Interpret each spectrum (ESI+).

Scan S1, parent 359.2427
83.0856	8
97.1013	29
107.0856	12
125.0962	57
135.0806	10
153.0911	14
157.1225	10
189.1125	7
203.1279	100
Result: Ion C19H35O6+, likely [M+H]+ of C19H34O6; structure open. Elutes at 22.2 min.
Peak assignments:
83.0856 = C6H11+
97.1013 = C7H13+
107.0856 = C8H11+
125.0962 = C8H13O+
135.0806 = C9H11O+
153.0911 = C9H13O2+
157.1225 = C9H17O2+
189.1125 = C9H17O4+ (loss of C10H18O2)
203.1279 = C10H19O4+ (loss of C9H16O2)

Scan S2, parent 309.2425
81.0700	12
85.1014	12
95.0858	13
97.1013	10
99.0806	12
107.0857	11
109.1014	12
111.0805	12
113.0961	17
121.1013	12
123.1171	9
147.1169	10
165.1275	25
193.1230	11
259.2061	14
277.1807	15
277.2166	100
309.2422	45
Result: Composition C19H33O3+; not identified further. Elutes at 22.3 min.
Peak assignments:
81.0700 = C6H9+
85.1014 = C6H13+
95.0858 = C7H11+
97.1013 = C7H13+
99.0806 = C6H11O+
107.0857 = C8H11+
109.1014 = C8H13+
111.0805 = C7H11O+ (loss of C12H22O2)
113.0961 = C7H13O+ (loss of C12H20O2)
123.1171 = C9H15+ (loss of C10H18O3)
147.1169 = C11H15+ (loss of C8H18O3)
165.1275 = C11H17O+ (loss of C8H16O2)
193.1230 = C12H17O2+ (loss of C7H16O)
259.2061 = C18H27O+ (loss of CH6O2)
277.2166 = C18H29O2+ (loss of CH4O)
309.2422 = precursor

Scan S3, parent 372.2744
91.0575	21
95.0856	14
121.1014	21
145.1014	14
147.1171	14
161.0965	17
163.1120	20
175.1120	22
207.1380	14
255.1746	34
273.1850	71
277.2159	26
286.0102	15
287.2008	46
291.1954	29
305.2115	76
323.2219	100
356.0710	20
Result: Ion C20H38NO5+, likely [M+NH4]+ of C20H34O5; structure open. Elutes at 22.3 min.
Peak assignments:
95.0856 = C7H11+
145.1014 = C11H13+
147.1171 = C11H15+
161.0965 = C11H13O+
163.1120 = C11H15O+
175.1120 = C12H15O+ (loss of C8H23NO4)
255.1746 = C18H23O+ (loss of C2H15NO4)
273.1850 = C18H25O2+ (loss of C2H13NO3)
277.2159 = C18H29O2+ (loss of C2H9NO3)
287.2008 = C19H27O2+ (loss of CH11NO3)
291.1954 = C18H27O3+ (loss of C2H11NO2)
305.2115 = C19H29O3+ (loss of CH9NO2)
323.2219 = C19H31O4+ (loss of CH7NO)

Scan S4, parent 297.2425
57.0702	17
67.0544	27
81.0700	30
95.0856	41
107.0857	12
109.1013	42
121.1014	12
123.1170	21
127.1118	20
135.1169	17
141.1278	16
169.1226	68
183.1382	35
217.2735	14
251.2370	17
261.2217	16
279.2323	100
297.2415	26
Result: Composition C18H33O3+; not identified further. Elutes at 22.4 min.
Peak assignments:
57.0702 = C4H9+
67.0544 = C5H7+
81.0700 = C6H9+
95.0856 = C7H11+
107.0857 = C8H11+ (loss of C10H22O3)
109.1013 = C8H13+ (loss of C10H20O3)
123.1170 = C9H15+ (loss of C9H18O3)
127.1118 = C8H15O+ (loss of C10H18O2)
135.1169 = C10H15+ (loss of C8H18O3)
141.1278 = C9H17O+ (loss of C9H16O2)
169.1226 = C10H17O2+ (loss of C8H16O)
183.1382 = C11H19O2+ (loss of C7H14O)
251.2370 = C17H31O+ (loss of CH2O2)
261.2217 = C18H29O+ (loss of 2 H2O)
279.2323 = C18H31O2+ (loss of H2O)
297.2415 = precursor

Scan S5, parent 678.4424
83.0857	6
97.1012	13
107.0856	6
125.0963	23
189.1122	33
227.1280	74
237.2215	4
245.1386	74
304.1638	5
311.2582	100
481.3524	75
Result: Ion C34H64NO12+, likely [M+NH4]+ of C34H60O12; structure open. Elutes at 22.4 min.
Peak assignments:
83.0857 = C6H11+
97.1012 = C7H13+
107.0856 = C8H11+
125.0963 = C8H13O+
189.1122 = C9H17O4+
227.1280 = C12H19O4+
237.2215 = C16H29O+
245.1386 = C12H21O5+
311.2582 = C19H35O3+
481.3524 = C28H49O6+ (loss of C6H15NO6)

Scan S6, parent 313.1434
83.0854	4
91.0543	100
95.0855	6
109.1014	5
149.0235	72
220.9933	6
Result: [M+H]+ of C19H20O4: Benzyl butyl phthalate, CCCCOC(=O)c1ccccc1C(=O)OCc1ccccc1, or an isomer much like it. Elutes at 22.4 min.
Peak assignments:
83.0854 = C6H11+
91.0543 = C7H7+
95.0855 = C7H11+
109.1014 = C8H13+
149.0235 = C8H5O3+ (loss of C11H16O)
Ranked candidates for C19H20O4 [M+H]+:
Benzyl butyl phthalate, CCCCOC(=O)c1ccccc1C(=O)OCc1ccccc1 (0.92)
not listed (0.08)

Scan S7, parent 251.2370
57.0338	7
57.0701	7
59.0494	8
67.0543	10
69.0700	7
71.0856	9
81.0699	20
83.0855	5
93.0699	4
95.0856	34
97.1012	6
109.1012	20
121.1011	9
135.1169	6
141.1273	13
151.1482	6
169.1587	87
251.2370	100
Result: Composition C17H31O+; not identified further. Likely class: Organooxygen compounds. Elutes at 22.4 min.
Peak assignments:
57.0338 = C3H5O+ (loss of C14H26)
57.0701 = C4H9+ (loss of C13H22O)
59.0494 = C3H7O+ (loss of C14H24)
67.0543 = C5H7+ (loss of C12H24O)
69.0700 = C5H9+ (loss of C12H22O)
71.0856 = C5H11+ (loss of C12H20O)
81.0699 = C6H9+ (loss of C11H22O)
83.0855 = C6H11+ (loss of C11H20O)
93.0699 = C7H9+ (loss of C10H22O)
95.0856 = C7H11+ (loss of C10H20O)
97.1012 = C7H13+ (loss of C10H18O)
109.1012 = C8H13+ (loss of C9H18O)
135.1169 = C10H15+ (loss of C7H16O)
141.1273 = C9H17O+ (loss of C8H14)
151.1482 = C11H19+ (loss of C6H12O)
169.1587 = C11H21O+ (loss of C6H10)
251.2370 = precursor

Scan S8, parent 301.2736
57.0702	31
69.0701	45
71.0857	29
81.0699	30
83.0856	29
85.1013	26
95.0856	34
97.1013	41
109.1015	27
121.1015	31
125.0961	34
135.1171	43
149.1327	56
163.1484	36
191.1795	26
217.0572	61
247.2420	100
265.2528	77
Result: Ion C18H37O3+, likely [M+H]+ of C18H36O3; structure open. Elutes at 22.5 min.
Peak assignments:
57.0702 = C4H9+
69.0701 = C5H9+
71.0857 = C5H11+
81.0699 = C6H9+
83.0856 = C6H11+
85.1013 = C6H13+
95.0856 = C7H11+
97.1013 = C7H13+
109.1015 = C8H13+ (loss of C10H24O3)
125.0961 = C8H13O+ (loss of C10H24O2)
135.1171 = C10H15+ (loss of C8H22O3)
149.1327 = C11H17+ (loss of C7H20O3)
163.1484 = C12H19+ (loss of C6H18O3)
247.2420 = C18H31+ (loss of 3 H2O)
265.2528 = C18H33O+ (loss of 2 H2O)

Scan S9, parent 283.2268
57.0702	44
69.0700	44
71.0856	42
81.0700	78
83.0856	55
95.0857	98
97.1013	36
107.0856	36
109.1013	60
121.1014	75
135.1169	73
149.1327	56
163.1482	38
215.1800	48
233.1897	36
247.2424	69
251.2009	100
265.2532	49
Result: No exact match. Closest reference: FA 16:1 methyl ester ([M+H]+ 269.2475), shifted by +13.9793 (+O -H2). Likely C17H30O3, observed as [M+H]+. Treat the relationship as a lead only. Elutes at 22.5 min.
Peak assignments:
81.0700 = C6H9+
83.0856 = C6H11+
95.0857 = C7H11+ (loss of C10H20O3)
97.1013 = C7H13+ (loss of C10H18O3)
107.0856 = C8H11+ (loss of C9H20O3)
109.1013 = C8H13+ (loss of C9H18O3)
135.1169 = C10H15+ (loss of C7H16O3)
149.1327 = C11H17+ (loss of C6H14O3)
163.1482 = C12H19+ (loss of C5H12O3)
233.1897 = C16H25O+ (loss of CH6O2)
251.2009 = C16H27O2+ (loss of CH4O)

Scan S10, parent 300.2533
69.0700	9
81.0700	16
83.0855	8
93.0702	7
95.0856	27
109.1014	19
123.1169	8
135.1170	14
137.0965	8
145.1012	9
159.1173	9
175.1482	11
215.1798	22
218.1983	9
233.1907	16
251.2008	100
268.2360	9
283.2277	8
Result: Composition C17H34NO3+; not identified further. Elutes at 22.6 min.
Peak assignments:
69.0700 = C5H9+
81.0700 = C6H9+
83.0855 = C6H11+
93.0702 = C7H9+
95.0856 = C7H11+
109.1014 = C8H13+ (loss of C9H21NO3)
123.1169 = C9H15+ (loss of C8H19NO3)
135.1170 = C10H15+ (loss of C7H19NO3)
137.0965 = C9H13O+ (loss of C8H21NO2)
145.1012 = C11H13+ (loss of C6H21NO3)
159.1173 = C12H15+ (loss of C5H19NO3)
215.1798 = C16H23+ (loss of CH11NO3)
233.1907 = C16H25O+ (loss of CH9NO2)
251.2008 = C16H27O2+ (loss of CH7NO)
283.2277 = C17H31O3+ (loss of NH3)

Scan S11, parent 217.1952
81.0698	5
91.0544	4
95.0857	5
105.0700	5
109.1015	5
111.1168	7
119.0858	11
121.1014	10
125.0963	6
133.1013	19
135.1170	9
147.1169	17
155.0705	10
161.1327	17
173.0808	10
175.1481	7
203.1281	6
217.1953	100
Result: Composition C16H25+; not identified further. Elutes at 22.6 min.
Peak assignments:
81.0698 = C6H9+ (loss of C10H16)
91.0544 = C7H7+ (loss of C9H18)
95.0857 = C7H11+ (loss of C9H14)
105.0700 = C8H9+ (loss of C8H16)
109.1015 = C8H13+ (loss of C8H12)
111.1168 = C8H15+ (loss of C8H10)
119.0858 = C9H11+ (loss of C7H14)
133.1013 = C10H13+ (loss of C6H12)
135.1170 = C10H15+ (loss of C6H10)
147.1169 = C11H15+ (loss of C5H10)
161.1327 = C12H17+ (loss of C4H8)
175.1481 = C13H19+ (loss of C3H6)
217.1953 = precursor

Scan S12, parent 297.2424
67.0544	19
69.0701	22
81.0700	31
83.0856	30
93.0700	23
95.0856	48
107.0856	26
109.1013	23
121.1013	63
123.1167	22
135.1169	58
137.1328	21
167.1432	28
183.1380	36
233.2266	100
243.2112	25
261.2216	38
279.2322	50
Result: Composition C18H33O3+; not identified further. Elutes at 22.7 min.
Peak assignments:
67.0544 = C5H7+
69.0701 = C5H9+
81.0700 = C6H9+
83.0856 = C6H11+
93.0700 = C7H9+
95.0856 = C7H11+
107.0856 = C8H11+ (loss of C10H22O3)
109.1013 = C8H13+ (loss of C10H20O3)
123.1167 = C9H15+ (loss of C9H18O3)
135.1169 = C10H15+ (loss of C8H18O3)
137.1328 = C10H17+ (loss of C8H16O3)
167.1432 = C11H19O+ (loss of C7H14O2)
183.1380 = C11H19O2+ (loss of C7H14O)
233.2266 = C17H29+ (loss of CH2O2 + H2O)
243.2112 = C18H27+ (loss of 3 H2O)
261.2216 = C18H29O+ (loss of 2 H2O)
279.2322 = C18H31O2+ (loss of H2O)

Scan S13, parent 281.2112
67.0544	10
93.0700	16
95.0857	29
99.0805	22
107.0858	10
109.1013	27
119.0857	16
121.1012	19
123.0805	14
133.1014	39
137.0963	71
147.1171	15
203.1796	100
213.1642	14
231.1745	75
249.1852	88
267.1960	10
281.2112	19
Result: Composition C17H29O3+; not identified further. Elutes at 22.7 min.
Peak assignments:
67.0544 = C5H7+
93.0700 = C7H9+ (loss of C10H20O3)
95.0857 = C7H11+ (loss of C10H18O3)
99.0805 = C6H11O+ (loss of C11H18O2)
107.0858 = C8H11+ (loss of C9H18O3)
109.1013 = C8H13+ (loss of C9H16O3)
119.0857 = C9H11+ (loss of C8H18O3)
123.0805 = C8H11O+ (loss of C9H18O2)
133.1014 = C10H13+ (loss of C7H16O3)
137.0963 = C9H13O+ (loss of C8H16O2)
147.1171 = C11H15+ (loss of C6H14O3)
203.1796 = C15H23+ (loss of C2H6O3)
213.1642 = C16H21+ (loss of CH8O3)
231.1745 = C16H23O+ (loss of CH6O2)
249.1852 = C16H25O2+ (loss of CH4O)
267.1960 = C16H27O3+ (loss of CH2)
281.2112 = precursor

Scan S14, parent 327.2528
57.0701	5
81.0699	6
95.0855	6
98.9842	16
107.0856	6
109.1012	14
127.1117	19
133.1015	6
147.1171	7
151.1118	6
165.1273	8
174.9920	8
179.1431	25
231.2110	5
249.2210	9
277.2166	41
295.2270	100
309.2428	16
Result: Composition C19H35O4+; not identified further. Another ion of the same compound would help confirm this. Elutes at 22.7 min.
Peak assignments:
57.0701 = C4H9+
81.0699 = C6H9+
95.0855 = C7H11+
107.0856 = C8H11+
109.1012 = C8H13+
127.1117 = C8H15O+
133.1015 = C10H13+ (loss of C9H22O4)
147.1171 = C11H15+ (loss of C8H20O4)
151.1118 = C10H15O+ (loss of C9H20O3)
165.1273 = C11H17O+ (loss of C8H18O3)
179.1431 = C12H19O+ (loss of C7H16O3)
231.2110 = C17H27+ (loss of C2H8O4)
249.2210 = C17H29O+ (loss of C2H6O3)
277.2166 = C18H29O2+ (loss of CH6O2)
295.2270 = C18H31O3+ (loss of CH4O)
309.2428 = C19H33O3+ (loss of H2O)

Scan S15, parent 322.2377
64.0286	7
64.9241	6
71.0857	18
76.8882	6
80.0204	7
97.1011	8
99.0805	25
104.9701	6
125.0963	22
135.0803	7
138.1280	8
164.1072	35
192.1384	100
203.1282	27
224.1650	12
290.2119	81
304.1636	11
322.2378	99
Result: Ion C19H32NO3+, likely [M+H]+ of C19H31NO3; structure open. Elutes at 22.8 min.
Peak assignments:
71.0857 = C5H11+
97.1011 = C7H13+
99.0805 = C6H11O+
125.0963 = C8H13O+ (loss of C11H19NO2)
135.0803 = C9H11O+ (loss of C10H21NO2)
138.1280 = C9H16N+ (loss of C10H16O3)
164.1072 = C10H14NO+ (loss of C9H18O2)
192.1384 = C12H18NO+ (loss of C7H14O2)
224.1650 = C13H22NO2+ (loss of C6H10O)
290.2119 = C18H28NO2+ (loss of CH4O)
322.2378 = precursor

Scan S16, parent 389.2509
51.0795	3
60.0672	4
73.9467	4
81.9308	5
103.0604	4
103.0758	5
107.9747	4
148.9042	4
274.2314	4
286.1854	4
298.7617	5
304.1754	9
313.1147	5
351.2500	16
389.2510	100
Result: No annotation. Elutes at 22.9 min.

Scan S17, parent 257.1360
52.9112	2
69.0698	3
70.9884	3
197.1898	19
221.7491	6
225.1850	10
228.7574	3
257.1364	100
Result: No annotation. Elutes at 23.0 min.

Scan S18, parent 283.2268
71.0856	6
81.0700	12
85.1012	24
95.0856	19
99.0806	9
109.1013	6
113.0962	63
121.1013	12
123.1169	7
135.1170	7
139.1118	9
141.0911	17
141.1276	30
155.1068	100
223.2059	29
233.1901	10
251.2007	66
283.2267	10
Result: Composition C17H31O3+; not identified further. Elutes at 23.1 min.
Peak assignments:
71.0856 = C5H11+
81.0700 = C6H9+
85.1012 = C6H13+ (loss of C11H18O3)
95.0856 = C7H11+ (loss of C10H20O3)
99.0806 = C6H11O+ (loss of C11H20O2)
109.1013 = C8H13+ (loss of C9H18O3)
113.0962 = C7H13O+ (loss of C10H18O2)
123.1169 = C9H15+ (loss of C8H16O3)
135.1170 = C10H15+ (loss of C7H16O3)
139.1118 = C9H15O+ (loss of C8H16O2)
141.0911 = C8H13O2+ (loss of C9H18O)
141.1276 = C9H17O+ (loss of C8H14O2)
155.1068 = C9H15O2+ (loss of C8H16O)
223.2059 = C15H27O+ (loss of C2H4O2)
233.1901 = C16H25O+ (loss of CH6O2)
251.2007 = C16H27O2+ (loss of CH4O)
283.2267 = precursor

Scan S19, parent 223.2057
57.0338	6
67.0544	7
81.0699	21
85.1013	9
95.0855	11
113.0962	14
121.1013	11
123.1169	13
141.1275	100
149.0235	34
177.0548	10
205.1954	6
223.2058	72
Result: Composition C15H27O+; not identified further. May be an in-source fragment of S18. Elutes at 23.1 min.
Peak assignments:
57.0338 = C3H5O+ (loss of C12H22)
67.0544 = C5H7+ (loss of C10H20O)
81.0699 = C6H9+ (loss of C9H18O)
85.1013 = C6H13+ (loss of C9H14O)
95.0855 = C7H11+ (loss of C8H16O)
113.0962 = C7H13O+ (loss of C8H14)
123.1169 = C9H15+ (loss of C6H12O)
141.1275 = C9H17O+ (loss of C6H10)
205.1954 = C15H25+ (loss of H2O)
223.2058 = precursor

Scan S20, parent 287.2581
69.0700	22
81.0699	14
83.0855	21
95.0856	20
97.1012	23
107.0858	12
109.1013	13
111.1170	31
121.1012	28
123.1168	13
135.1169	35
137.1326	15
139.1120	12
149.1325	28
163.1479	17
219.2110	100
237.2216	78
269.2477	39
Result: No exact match. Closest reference: Methyl 12-hydroxyoctadecanoate, CCCCCCC(O)CCCCCCCCCCC(=O)OC ([M+H]+ 315.2894), shifted by -28.0313 (-C2H4). Ion C17H35O3+, neutral C17H34O3. Likely change: C2H4 fewer (chain two carbons shorter). Treat the relationship as a lead only. Elutes at 23.1 min.
Peak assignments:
69.0700 = C5H9+
81.0699 = C6H9+
83.0855 = C6H11+
95.0856 = C7H11+ (loss of C10H24O3)
97.1012 = C7H13+ (loss of C10H22O3)
107.0858 = C8H11+ (loss of C9H24O3)
109.1013 = C8H13+ (loss of C9H22O3)
111.1170 = C8H15+ (loss of C9H20O3)
123.1168 = C9H15+ (loss of C8H20O3)
135.1169 = C10H15+ (loss of C7H20O3)
137.1326 = C10H17+ (loss of C7H18O3)
139.1120 = C9H15O+ (loss of C8H20O2)
149.1325 = C11H17+ (loss of C6H18O3)
219.2110 = C16H27+ (loss of CH8O3)
237.2216 = C16H29O+ (loss of CH6O2)
269.2477 = C17H33O2+ (loss of H2O)

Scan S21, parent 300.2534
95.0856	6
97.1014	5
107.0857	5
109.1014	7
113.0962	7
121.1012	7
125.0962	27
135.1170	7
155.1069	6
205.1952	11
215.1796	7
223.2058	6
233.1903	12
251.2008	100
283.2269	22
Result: Composition C17H34NO3+; not identified further. Elutes at 23.2 min.
Peak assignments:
95.0856 = C7H11+
97.1014 = C7H13+
107.0857 = C8H11+ (loss of C9H23NO3)
109.1014 = C8H13+ (loss of C9H21NO3)
113.0962 = C7H13O+ (loss of C10H21NO2)
125.0962 = C8H13O+ (loss of C9H21NO2)
135.1170 = C10H15+ (loss of C7H19NO3)
155.1069 = C9H15O2+ (loss of C8H19NO)
205.1952 = C15H25+ (loss of C2H9NO3)
215.1796 = C16H23+ (loss of CH11NO3)
223.2058 = C15H27O+ (loss of C2H7NO2)
233.1903 = C16H25O+ (loss of CH9NO2)
251.2008 = C16H27O2+ (loss of CH7NO)
283.2269 = C17H31O3+ (loss of NH3)

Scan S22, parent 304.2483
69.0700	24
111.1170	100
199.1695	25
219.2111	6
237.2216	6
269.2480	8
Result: Composition C16H34NO4+; not identified further. Elutes at 23.3 min.
Peak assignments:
69.0700 = C5H9+
111.1170 = C8H15+ (loss of C8H19NO4)
199.1695 = C12H23O2+ (loss of C4H11NO2)

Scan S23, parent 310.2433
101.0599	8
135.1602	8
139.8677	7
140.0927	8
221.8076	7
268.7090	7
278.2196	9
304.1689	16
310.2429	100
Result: No annotation. Elutes at 23.3 min.

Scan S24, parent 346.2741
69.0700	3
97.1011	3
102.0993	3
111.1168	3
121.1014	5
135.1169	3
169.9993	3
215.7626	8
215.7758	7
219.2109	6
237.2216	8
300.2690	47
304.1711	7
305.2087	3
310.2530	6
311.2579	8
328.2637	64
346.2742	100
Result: Composition C22H36NO2+; not identified further. Elutes at 23.3 min.
Peak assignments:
69.0700 = C5H9+
97.1011 = C7H13+
111.1168 = C8H15+
135.1169 = C10H15+
219.2109 = C16H27+ (loss of C6H9NO2)
237.2216 = C16H29O+ (loss of C6H7NO)
300.2690 = C21H34N+ (loss of CH2O2)
310.2530 = C22H32N+ (loss of 2 H2O)
328.2637 = C22H34NO+ (loss of H2O)
346.2742 = precursor

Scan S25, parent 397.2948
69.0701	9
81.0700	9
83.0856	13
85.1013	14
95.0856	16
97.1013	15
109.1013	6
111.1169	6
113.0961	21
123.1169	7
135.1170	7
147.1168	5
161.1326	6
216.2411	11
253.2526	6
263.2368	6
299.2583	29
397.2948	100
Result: Composition C23H41O5+; not identified further. Elutes at 23.4 min.
Peak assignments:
69.0701 = C5H9+
81.0700 = C6H9+
83.0856 = C6H11+
85.1013 = C6H13+
95.0856 = C7H11+
97.1013 = C7H13+
109.1013 = C8H13+
111.1169 = C8H15+
113.0961 = C7H13O+
123.1169 = C9H15+
135.1170 = C10H15+
147.1168 = C11H15+
161.1326 = C12H17+
253.2526 = C17H33O+ (loss of C6H8O4)
263.2368 = C18H31O+ (loss of C5H10O4)
299.2583 = C18H35O3+ (loss of C5H6O2)
397.2948 = precursor

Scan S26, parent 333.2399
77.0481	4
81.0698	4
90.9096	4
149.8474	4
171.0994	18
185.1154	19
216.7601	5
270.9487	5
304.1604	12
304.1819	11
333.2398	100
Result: No confident match or formula. Elutes at 23.4 min.

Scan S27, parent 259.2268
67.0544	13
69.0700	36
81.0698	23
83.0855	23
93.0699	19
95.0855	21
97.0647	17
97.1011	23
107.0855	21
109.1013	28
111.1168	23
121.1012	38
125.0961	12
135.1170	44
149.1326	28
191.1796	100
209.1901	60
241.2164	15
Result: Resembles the [M+H]+ spectrum of Methyl 12-hydroxyoctadecanoate (CCCCCCC(O)CCCCCCCCCCC(=O)OC, m/z 315.2894); the precursor differs by -C4H8. Ion C15H31O3+, neutral C15H30O3. Suggests C4H8 fewer (shorter chain). Treat the relationship as a lead only. Elutes at 23.4 min.
Peak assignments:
67.0544 = C5H7+ (loss of C10H24O3)
69.0700 = C5H9+ (loss of C10H22O3)
81.0698 = C6H9+ (loss of C9H22O3)
83.0855 = C6H11+ (loss of C9H20O3)
93.0699 = C7H9+ (loss of C8H22O3)
95.0855 = C7H11+ (loss of C8H20O3)
97.0647 = C6H9O+ (loss of C9H22O2)
97.1011 = C7H13+ (loss of C8H18O3)
107.0855 = C8H11+ (loss of C7H20O3)
109.1013 = C8H13+ (loss of C7H18O3)
111.1168 = C8H15+ (loss of C7H16O3)
125.0961 = C8H13O+ (loss of C7H18O2)
135.1170 = C10H15+ (loss of C5H16O3)
191.1796 = C14H23+ (loss of CH8O3)
209.1901 = C14H25O+ (loss of CH6O2)

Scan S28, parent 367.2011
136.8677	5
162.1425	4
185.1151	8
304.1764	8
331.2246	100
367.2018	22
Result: Unknown. Elutes at 23.5 min.

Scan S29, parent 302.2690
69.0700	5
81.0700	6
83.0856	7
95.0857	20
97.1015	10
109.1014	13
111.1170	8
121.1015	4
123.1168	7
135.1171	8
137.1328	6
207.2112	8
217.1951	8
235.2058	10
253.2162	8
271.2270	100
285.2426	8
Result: Composition C17H36NO3+; not identified further. Elutes at 23.6 min.
Peak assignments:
69.0700 = C5H9+
81.0700 = C6H9+
83.0856 = C6H11+
95.0857 = C7H11+
97.1015 = C7H13+
109.1014 = C8H13+ (loss of C9H23NO3)
111.1170 = C8H15+ (loss of C9H21NO3)
123.1168 = C9H15+ (loss of C8H21NO3)
135.1171 = C10H15+ (loss of C7H21NO3)
137.1328 = C10H17+ (loss of C7H19NO3)
207.2112 = C15H27+ (loss of C2H9NO3)
217.1951 = C16H25+ (loss of CH11NO3)
235.2058 = C16H27O+ (loss of CH9NO2)
253.2162 = C16H29O2+ (loss of CH7NO)
271.2270 = C16H31O3+ (loss of CH5N)
285.2426 = C17H33O3+ (loss of NH3)

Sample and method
Listed for the study as a whole: Synechococcus, environmental samples
Instrument: Q Exactive HF
Preparation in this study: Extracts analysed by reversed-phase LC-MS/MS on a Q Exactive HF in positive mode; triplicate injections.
Method: positive mode LC-MS/MS, Q Exactive HF
Material: algae extract
Study: DOM Interlab-LCMS 2021 - Lab24
Tags: InterLab Study, DOM
